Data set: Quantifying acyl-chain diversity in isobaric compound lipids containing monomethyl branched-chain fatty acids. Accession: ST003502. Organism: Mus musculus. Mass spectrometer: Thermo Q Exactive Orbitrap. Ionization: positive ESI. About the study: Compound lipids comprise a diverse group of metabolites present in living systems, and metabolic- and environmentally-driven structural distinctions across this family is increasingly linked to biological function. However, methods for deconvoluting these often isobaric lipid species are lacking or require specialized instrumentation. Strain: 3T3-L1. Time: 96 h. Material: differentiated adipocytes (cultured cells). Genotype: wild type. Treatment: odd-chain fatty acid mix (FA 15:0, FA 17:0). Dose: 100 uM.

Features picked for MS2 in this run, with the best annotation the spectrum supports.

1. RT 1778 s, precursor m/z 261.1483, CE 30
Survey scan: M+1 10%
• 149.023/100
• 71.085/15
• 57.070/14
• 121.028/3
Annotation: The ion is C16H21O3+. Likely class: Benzene and substituted derivatives.
Peak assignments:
- 149.023 C8H5O3+
- 71.085 C5H11+
- 57.070 C4H9+

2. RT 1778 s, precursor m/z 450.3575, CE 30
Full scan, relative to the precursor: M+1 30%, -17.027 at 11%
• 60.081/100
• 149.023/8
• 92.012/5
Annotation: Tentative composition C27H48NO4+.
Peak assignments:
- 149.023 C8H5O3+
- 60.081 C3H10N+

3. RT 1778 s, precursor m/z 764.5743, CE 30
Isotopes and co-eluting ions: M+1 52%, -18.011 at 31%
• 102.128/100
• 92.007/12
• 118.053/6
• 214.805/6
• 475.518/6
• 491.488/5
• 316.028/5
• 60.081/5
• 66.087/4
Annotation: Unassigned.

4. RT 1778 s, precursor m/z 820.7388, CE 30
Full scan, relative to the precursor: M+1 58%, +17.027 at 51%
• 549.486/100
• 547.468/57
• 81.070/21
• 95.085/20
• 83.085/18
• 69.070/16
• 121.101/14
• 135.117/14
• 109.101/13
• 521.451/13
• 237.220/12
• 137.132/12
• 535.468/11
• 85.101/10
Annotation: [M+NH4]+ of TG 48:2, C51H94O6 (rule-based lipid annotation). Only the total of carbons and double bonds is known.
Peak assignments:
- 549.486 C35H65O4+
- 237.220 C16H29O+
- 137.132 C10H17+
- 135.117 C10H15+
- 121.101 C9H13+
- 109.101 C8H13+
- 95.085 C7H11+
- 85.101 C6H13+
- 83.085 C6H11+
- 81.070 C6H9+
- 69.070 C5H9+

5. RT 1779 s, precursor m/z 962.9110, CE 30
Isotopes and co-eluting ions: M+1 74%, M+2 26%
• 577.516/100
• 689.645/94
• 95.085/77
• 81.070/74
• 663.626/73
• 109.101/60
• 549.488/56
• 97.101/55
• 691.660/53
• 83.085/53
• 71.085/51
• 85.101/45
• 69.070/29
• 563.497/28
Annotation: [M+NH4]+ of TG 58:1, C61H116O6 (rule-based lipid annotation).
Peak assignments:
- 691.660 C45H87O4+
- 689.645 C45H85O4+
- 663.626 C43H83O4+
- 549.488 C35H65O4+
- 109.101 C8H13+
- 97.101 C7H13+
- 95.085 C7H11+
- 85.101 C6H13+
- 83.085 C6H11+
- 81.070 C6H9+
- 71.085 C5H11+
- 69.070 C5H9+

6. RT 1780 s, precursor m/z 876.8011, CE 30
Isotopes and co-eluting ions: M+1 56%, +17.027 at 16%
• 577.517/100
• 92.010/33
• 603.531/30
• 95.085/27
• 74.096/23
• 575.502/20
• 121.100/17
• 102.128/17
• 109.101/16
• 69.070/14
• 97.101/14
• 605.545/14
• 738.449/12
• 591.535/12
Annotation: The ion is C55H106NO6+. Likely class: Glycerolipids.
Peak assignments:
- 603.531 C39H71O4+
- 591.535 C38H71O4+
- 577.517 C37H69O4+
- 575.502 C37H67O4+
- 121.100 C9H13+
- 109.101 C8H13+
- 97.101 C7H13+
- 95.085 C7H11+
- 69.070 C5H9+

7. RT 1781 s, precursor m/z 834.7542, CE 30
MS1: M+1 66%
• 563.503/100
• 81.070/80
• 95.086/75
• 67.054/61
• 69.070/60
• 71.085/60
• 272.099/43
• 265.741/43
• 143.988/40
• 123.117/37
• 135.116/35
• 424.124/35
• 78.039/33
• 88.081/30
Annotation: Tentative composition C52H100NO6+.
Peak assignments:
- 563.503 C36H67O4+
- 135.116 C10H15+
- 123.117 C9H15+
- 95.086 C7H11+
- 81.070 C6H9+
- 71.085 C5H11+
- 69.070 C5H9+
- 67.054 C5H7+

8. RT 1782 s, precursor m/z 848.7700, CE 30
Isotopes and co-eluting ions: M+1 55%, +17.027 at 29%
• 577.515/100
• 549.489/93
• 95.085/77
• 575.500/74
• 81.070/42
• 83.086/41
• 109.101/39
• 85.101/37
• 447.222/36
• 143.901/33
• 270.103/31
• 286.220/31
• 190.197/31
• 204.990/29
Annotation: [M+NH4]+ of TG 50:2, C53H98O6 (rule-based lipid annotation).
Peak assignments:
- 575.500 C37H67O4+
- 109.101 C8H13+
- 95.085 C7H11+
- 85.101 C6H13+
- 83.086 C6H11+
- 81.070 C6H9+
